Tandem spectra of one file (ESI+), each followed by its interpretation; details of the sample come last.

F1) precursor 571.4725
55.0550	16	C4H7+
57.0706	17	C4H9+
67.0550	16	C5H7+
69.0705	25	C5H9+
71.0861	12	C5H11+
79.0550	16	C6H7+
81.0704	21	C6H9+
83.0860	42	C6H11+
85.1018	7	C6H13+
91.0548	8	C7H7+
93.0703	27	C7H9+
95.0860	22	C7H11+
97.1016	32	C7H13+
105.0700	6	C8H9+
107.0860	20	C8H11+
109.1015	12	C8H13+
111.1173	12	C8H15+
119.0860	10	C9H11+
121.1014	23	C9H13+
131.0857	7	C10H11+
133.1016	9	C10H13+
135.1170	14	C10H15+
145.1009	6	C11H13+
147.1168	6	C11H15+
149.1324	6	C11H17+
261.2212	8	C18H29O+
337.1461	7
571.4717	100	precursor
Call: Composition C37H63O4+; not identified further. Likely class: Glycerolipids. RT 431 s.

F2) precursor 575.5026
55.0551	5	C4H7+
57.0706	22	C4H9+
67.0548	26	C5H7+
69.0707	14	C5H9+
71.0864	23	C5H11+
79.0552	4	C6H7+
81.0704	46	C6H9+
83.0503	4
83.0863	18	C6H11+
85.1019	17	C6H13+
93.0704	8	C7H9+
95.0860	42	C7H11+
97.1018	15	C7H13+
107.0858	6	C8H11+
109.1015	28	C8H13+
111.1175	9	C8H15+
119.0860	4	C9H11+
121.1016	6	C9H13+
123.1174	16	C9H15+
132.0501	4
135.1170	5	C10H15+
137.1326	8	C10H17+
147.1174	4	C11H15+
151.1490	4	C11H19+
239.2383	7	C16H31O+
263.2370	8	C18H31O+
308.8198	4
575.5019	100	precursor
Call: C37H67O4+; most likely C37H68O5 as [M+H-H2O]+. No structure assigned. RT 440 s.

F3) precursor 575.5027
55.0552	7	C4H7+
57.0706	25	C4H9+
58.0522	6
67.0549	25	C5H7+
69.0704	17	C5H9+
71.0863	22	C5H11+
81.0704	45	C6H9+
83.0859	20	C6H11+
85.1018	13	C6H13+
93.0705	7	C7H9+
95.0861	37	C7H11+
97.1011	14	C7H13+
109.1014	24	C8H13+
121.1011	8	C9H13+
123.1168	17	C9H15+
135.1167	8	C10H15+
195.0261	6
206.2070	6
263.2359	10	C18H31O+
575.5024	100	precursor
Call: C37H67O4+; most likely C37H68O5 as [M+H-H2O]+. No structure assigned. RT 435 s.

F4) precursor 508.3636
165.2097	3
201.2452	3
256.0745	4
274.1453	4	C16H20NO3+
361.9276	4
468.8741	4
472.3417	39	C29H46NO4+
490.3527	53	C29H48NO5+
508.3632	100	precursor
Call: Best ion formula, uncertain: C29H50NO6+. RT 397 s.

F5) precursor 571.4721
55.0550	16	C4H7+
57.0707	16	C4H9+
67.0549	18	C5H7+
69.0705	33	C5H9+
71.0862	12	C5H11+
79.0547	15	C6H7+
81.0704	22	C6H9+
83.0861	43	C6H11+
85.1016	5	C6H13+
91.0546	8	C7H7+
93.0703	25	C7H9+
95.0859	27	C7H11+
97.1015	40	C7H13+
105.0702	7	C8H9+
107.0858	19	C8H11+
109.1013	12	C8H13+
111.1170	12	C8H15+
119.0856	7	C9H11+
121.1013	29	C9H13+
131.0855	5	C10H11+
133.1010	7	C10H13+
135.1169	14	C10H15+
145.1013	5	C11H13+
147.1167	7	C11H15+
149.1326	8	C11H17+
161.1324	5	C12H17+
261.2213	8	C18H29O+
571.4719	100	precursor
Call: Composition C37H63O4+; not identified further. RT 440 s.

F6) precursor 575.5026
55.0548	7	C4H7+
57.0706	22	C4H9+
67.0549	26	C5H7+
69.0705	13	C5H9+
71.0860	23	C5H11+
81.0704	34	C6H9+
83.0861	17	C6H11+
85.1017	19	C6H13+
93.0705	5	C7H9+
95.0858	38	C7H11+
97.1015	8	C7H13+
107.0860	6	C8H11+
109.1016	26	C8H13+
111.1166	7	C8H15+
121.1013	9	C9H13+
123.1168	13	C9H15+
135.1169	6	C10H15+
137.1323	9	C10H17+
163.1482	6	C12H19+
239.2370	9	C16H31O+
263.2364	7	C18H31O+
442.9873	5
445.7231	5
555.5241	4
575.5029	100	precursor
Call: C37H67O4+; most likely C37H68O5 as [M+H-H2O]+. No structure assigned. Likely class: Glycerolipids. RT 438 s.

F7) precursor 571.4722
55.0550	17	C4H7+
57.0706	15	C4H9+
67.0549	18	C5H7+
69.0705	34	C5H9+
71.0862	12	C5H11+
79.0548	18	C6H7+
81.0704	24	C6H9+
83.0860	40	C6H11+
85.1018	7	C6H13+
91.0547	6	C7H7+
93.0702	25	C7H9+
95.0859	23	C7H11+
97.1015	39	C7H13+
105.0700	8	C8H9+
107.0858	17	C8H11+
109.1014	11	C8H13+
111.1171	16	C8H15+
119.0855	7	C9H11+
121.1013	26	C9H13+
131.0851	5	C10H11+
133.1011	8	C10H13+
135.1167	13	C10H15+
147.1166	7	C11H15+
149.1325	7	C11H17+
159.1169	5	C12H15+
161.1322	5	C12H17+
261.2208	7	C18H29O+
571.4716	100	precursor
Call: Composition C37H63O4+; not identified further. RT 441 s.

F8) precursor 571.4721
55.0550	19	C4H7+
57.0707	15	C4H9+
67.0549	17	C5H7+
69.0705	31	C5H9+
71.0861	12	C5H11+
79.0548	15	C6H7+
81.0704	27	C6H9+
83.0860	47	C6H11+
85.1018	5	C6H13+
91.0547	6	C7H7+
93.0702	28	C7H9+
95.0860	24	C7H11+
97.1016	37	C7H13+
105.0699	8	C8H9+
107.0858	16	C8H11+
109.1014	12	C8H13+
111.1170	16	C8H15+
119.0857	8	C9H11+
121.1013	27	C9H13+
125.1328	5	C9H17+
133.1013	8	C10H13+
135.1167	14	C10H15+
145.1011	6	C11H13+
147.1168	7	C11H15+
149.1323	6	C11H17+
159.1169	5	C12H15+
261.2207	11	C18H29O+
571.4714	100	precursor
Call: Composition C37H63O4+; not identified further. RT 439 s.

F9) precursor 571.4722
55.0550	19	C4H7+
57.0706	19	C4H9+
67.0549	20	C5H7+
69.0705	34	C5H9+
71.0862	13	C5H11+
79.0548	18	C6H7+
81.0704	24	C6H9+
83.0860	42	C6H11+
85.1017	6	C6H13+
91.0546	8	C7H7+
93.0703	27	C7H9+
95.0859	26	C7H11+
97.1015	39	C7H13+
105.0700	7	C8H9+
107.0858	18	C8H11+
109.1015	12	C8H13+
111.1170	18	C8H15+
119.0857	7	C9H11+
121.1013	29	C9H13+
125.1326	5	C9H17+
131.0855	6	C10H11+
133.1012	8	C10H13+
135.1168	17	C10H15+
145.1012	6	C11H13+
147.1166	5	C11H15+
149.1323	6	C11H17+
261.2212	9	C18H29O+
571.4717	100	precursor
Call: Composition C37H63O4+; not identified further. RT 444 s.

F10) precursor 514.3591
59.0499	42	C3H7O+
103.0757	13	C5H11O2+
117.0912	12	C6H13O2+
131.0703	100	C6H11O3+
175.1335	5	C9H19O3+
Call: C24H52NO10+; most likely C24H48O10 as [M+NH4]+. No structure assigned. RT 404 s.
Candidates for C24H48O10 [M+NH4]+, with the chance of each: CC(O)COC(C)COC(C)COC(C)COC(C)COC(C)COC(C)COC(C)C(=O)O (in silico), p=0.16 | CC(O)COC(C)COC(C)COC(C)C(=O)OC(C)COC(C)COC(C)COC(C)CO, p=0.08 | CC(O)COC(C)COC(C)COC(C)COC(C)COC(C)COC(C)COCCC(=O)O, p=0.04 | other, p=0.72

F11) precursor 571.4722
55.0549	16	C4H7+
57.0706	18	C4H9+
67.0550	19	C5H7+
69.0705	34	C5H9+
71.0862	11	C5H11+
79.0548	15	C6H7+
81.0704	24	C6H9+
83.0860	47	C6H11+
85.1016	6	C6H13+
93.0703	28	C7H9+
95.0858	26	C7H11+
97.1015	39	C7H13+
105.0700	7	C8H9+
107.0858	16	C8H11+
109.1012	14	C8H13+
111.1170	15	C8H15+
119.0857	8	C9H11+
121.1013	25	C9H13+
123.1166	5	C9H15+
125.1325	7	C9H17+
131.0855	6	C10H11+
133.1010	6	C10H13+
135.1168	14	C10H15+
147.1167	7	C11H15+
149.1326	9	C11H17+
159.1166	6	C12H15+
261.2216	10	C18H29O+
571.4714	100	precursor
Call: Composition C37H63O4+; not identified further. RT 436 s.

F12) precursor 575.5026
55.0550	7	C4H7+
57.0706	24	C4H9+
67.0549	23	C5H7+
69.0704	18	C5H9+
71.0862	25	C5H11+
79.0547	8	C6H7+
81.0705	40	C6H9+
83.0860	21	C6H11+
85.1017	12	C6H13+
93.0701	9	C7H9+
95.0859	42	C7H11+
97.1015	14	C7H13+
107.0859	7	C8H11+
109.1013	21	C8H13+
111.1169	4	C8H15+
121.1011	7	C9H13+
123.1167	12	C9H15+
135.1167	5	C10H15+
137.1324	5	C10H17+
147.1168	4	C11H15+
163.1481	4	C12H19+
239.2357	6
245.2255	3	C18H29+
263.2381	7	C18H31O+
313.8264	3
337.2057	4
542.6235	4
575.5012	100	precursor
Call: C37H67O4+; most likely C37H68O5 as [M+H-H2O]+. No structure assigned. RT 445 s.

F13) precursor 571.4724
55.0550	15	C4H7+
57.0706	18	C4H9+
67.0549	15	C5H7+
69.0705	41	C5H9+
71.0862	13	C5H11+
79.0548	18	C6H7+
81.0704	24	C6H9+
83.0861	40	C6H11+
85.1016	6	C6H13+
91.0546	6	C7H7+
93.0704	25	C7H9+
95.0859	24	C7H11+
97.1015	44	C7H13+
105.0703	5	C8H9+
107.0856	19	C8H11+
109.1014	9	C8H13+
111.1170	14	C8H15+
119.0856	10	C9H11+
121.1012	25	C9H13+
131.0855	7	C10H11+
133.1010	9	C10H13+
135.1169	16	C10H15+
145.1013	7	C11H13+
147.1169	7	C11H15+
149.1325	7	C11H17+
173.1321	6	C13H17+
261.2210	7	C18H29O+
571.4714	100	precursor
Call: Composition C37H63O4+; not identified further. RT 435 s.

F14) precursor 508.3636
53.8919	2
95.0206	2
116.8468	3
121.0578	2
198.0316	2
210.0756	3	C10H12NO4+
280.2777	3
337.2407	6
337.2765	3
337.3006	2
427.8370	3
472.3417	45	C29H46NO4+
490.3517	57	C29H48NO5+
508.3630	100	precursor
Call: Best ion formula, uncertain: C29H50NO6+. RT 394 s.

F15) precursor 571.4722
55.0550	18	C4H7+
57.0706	20	C4H9+
67.0549	18	C5H7+
69.0705	36	C5H9+
71.0862	12	C5H11+
79.0548	16	C6H7+
81.0704	26	C6H9+
83.0860	40	C6H11+
85.1016	7	C6H13+
91.0544	6	C7H7+
93.0703	26	C7H9+
95.0859	27	C7H11+
97.1016	45	C7H13+
105.0700	8	C8H9+
107.0858	17	C8H11+
109.1014	12	C8H13+
111.1171	18	C8H15+
119.0856	8	C9H11+
121.1013	24	C9H13+
131.0853	6	C10H11+
133.1010	9	C10H13+
135.1167	14	C10H15+
145.1011	6	C11H13+
147.1166	7	C11H15+
149.1327	7	C11H17+
161.1323	7	C12H17+
261.2212	9	C18H29O+
571.4716	100	precursor
Call: Composition C37H63O4+; not identified further. RT 442 s.

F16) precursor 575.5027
55.0550	8	C4H7+
57.0706	25	C4H9+
67.0549	19	C5H7+
69.0705	14	C5H9+
71.0860	21	C5H11+
79.0550	3	C6H7+
81.0704	31	C6H9+
83.0862	15	C6H11+
85.1017	12	C6H13+
90.1232	3
93.0703	8	C7H9+
95.0859	42	C7H11+
97.1015	13	C7H13+
107.0855	7	C8H11+
109.1015	23	C8H13+
111.1175	4	C8H15+
119.0857	4	C9H11+
121.1012	5	C9H13+
123.1171	16	C9H15+
135.1167	8	C10H15+
137.1324	8	C10H17+
178.9433	3
194.7816	4
205.0737	4
233.2341	3
239.2369	13	C16H31O+
263.2358	8	C18H31O+
575.5012	100	precursor
Call: C37H67O4+; most likely C37H68O5 as [M+H-H2O]+. No structure assigned. Likely class: Glycerolipids. RT 441 s.

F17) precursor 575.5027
55.0550	8	C4H7+
57.0706	24	C4H9+
67.0548	25	C5H7+
69.0705	22	C5H9+
71.0861	23	C5H11+
81.0704	39	C6H9+
83.0861	21	C6H11+
85.1017	17	C6H13+
93.0701	9	C7H9+
95.0860	54	C7H11+
97.1015	14	C7H13+
105.0702	4	C8H9+
107.0852	7	C8H11+
109.1014	21	C8H13+
111.1169	5	C8H15+
119.0848	4	C9H11+
121.1011	7	C9H13+
123.1166	21	C9H15+
133.1012	5	C10H13+
135.1171	8	C10H15+
137.1320	10	C10H17+
149.1325	5	C11H17+
239.2363	9	C16H31O+
263.2368	13	C18H31O+
337.9240	4
391.9704	4
427.1465	4
575.5020	100	precursor
Call: C37H67O4+; most likely C37H68O5 as [M+H-H2O]+. No structure assigned. Likely class: Glycerolipids. RT 442 s.

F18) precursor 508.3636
74.9599	2
75.9527	2
337.2520	5
472.3423	39	C29H46NO4+
477.6535	3
490.3526	44	C29H48NO5+
508.3634	100	precursor
Call: Best ion formula, uncertain: C29H50NO6+. RT 396 s.
Candidates for C29H49NO6 [M+H]+, with the chance of each: CCOC(=O)OCC(=N)CC(C)C1CCC2C3C(O)C(CC)C4CC(O)CCC4(C)C3C(O)CC12C, p=0.05 | CC(CCC(=O)NCCCCC(=O)O)C1CCC2C3C(O)C(O)C4CC(O)CCC4(C)C3CCC12C (in silico), p=0.04 | CCOC(=O)CN(C)C(=O)CCC(C)C1CCC2C3C(O)C(O)C4CC(O)CCC4(C)C3CCC12C, p=0.04 | other, p=0.87

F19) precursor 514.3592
59.0499	43	C3H7O+
103.0757	15	C5H11O2+
105.9015	3
117.0914	8	C6H13O2+
131.0703	100	C6H11O3+
Call: C24H52NO10+; most likely C24H48O10 as [M+NH4]+. No structure assigned. RT 403 s.
Candidates for C24H48O10 [M+NH4]+, with the chance of each: CC(O)COC(C)COC(C)COC(C)COC(C)COC(C)COC(C)COC(C)C(=O)O (in silico), p=0.16 | CC(O)COC(C)COC(C)COC(C)C(=O)OC(C)COC(C)COC(C)COC(C)CO, p=0.08 | CC(O)COC(C)COC(C)COC(C)COC(C)COC(C)COC(C)COCCC(=O)O, p=0.04 | other, p=0.72

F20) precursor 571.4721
55.0550	16	C4H7+
57.0706	19	C4H9+
67.0549	18	C5H7+
69.0705	31	C5H9+
71.0862	13	C5H11+
79.0548	15	C6H7+
81.0704	22	C6H9+
83.0860	41	C6H11+
85.1016	6	C6H13+
91.0546	5	C7H7+
93.0703	23	C7H9+
95.0860	23	C7H11+
97.1016	37	C7H13+
105.0702	6	C8H9+
107.0858	17	C8H11+
109.1014	12	C8H13+
111.1171	16	C8H15+
119.0855	8	C9H11+
121.1013	27	C9H13+
131.0854	5	C10H11+
133.1012	7	C10H13+
135.1169	17	C10H15+
147.1168	5	C11H15+
149.1324	6	C11H17+
159.1170	5	C12H15+
173.1326	5	C13H17+
261.2211	9	C18H29O+
571.4716	100	precursor
Call: Composition C37H63O4+; not identified further. RT 445 s.

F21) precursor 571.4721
55.0550	18	C4H7+
57.0706	14	C4H9+
67.0549	17	C5H7+
69.0705	35	C5H9+
71.0861	14	C5H11+
79.0548	15	C6H7+
81.0704	28	C6H9+
83.0861	44	C6H11+
85.1016	6	C6H13+
91.0548	7	C7H7+
93.0703	22	C7H9+
95.0860	28	C7H11+
97.1015	41	C7H13+
105.0700	6	C8H9+
107.0858	20	C8H11+
109.1014	14	C8H13+
111.1170	19	C8H15+
119.0857	9	C9H11+
121.1013	27	C9H13+
131.0854	7	C10H11+
133.1011	8	C10H13+
135.1170	17	C10H15+
145.1011	6	C11H13+
147.1169	7	C11H15+
149.1323	8	C11H17+
161.1323	6	C12H17+
261.2210	8	C18H29O+
571.4714	100	precursor
Call: Composition C37H63O4+; not identified further. RT 437 s.

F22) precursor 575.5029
55.0550	8	C4H7+
57.0707	26	C4H9+
67.0549	21	C5H7+
69.0705	21	C5H9+
71.0861	22	C5H11+
79.0549	6	C6H7+
81.0704	36	C6H9+
83.0862	22	C6H11+
85.1017	12	C6H13+
93.0706	10	C7H9+
95.0859	45	C7H11+
97.1015	15	C7H13+
107.0857	10	C8H11+
109.1015	24	C8H13+
111.1169	8	C8H15+
121.1014	9	C9H13+
123.1168	11	C9H15+
133.1016	5	C10H13+
135.1168	7	C10H15+
137.1329	5	C10H17+
163.1485	4	C12H19+
187.1709	4
239.2359	9
263.2367	11	C18H31O+
337.1773	5
337.2115	4
377.2236	3
575.5018	100	precursor
Call: C37H67O4+; most likely C37H68O5 as [M+H-H2O]+. No structure assigned. RT 444 s.

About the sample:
Sample origin: Persea americana
Instrument: Orbitrap Fusion
Study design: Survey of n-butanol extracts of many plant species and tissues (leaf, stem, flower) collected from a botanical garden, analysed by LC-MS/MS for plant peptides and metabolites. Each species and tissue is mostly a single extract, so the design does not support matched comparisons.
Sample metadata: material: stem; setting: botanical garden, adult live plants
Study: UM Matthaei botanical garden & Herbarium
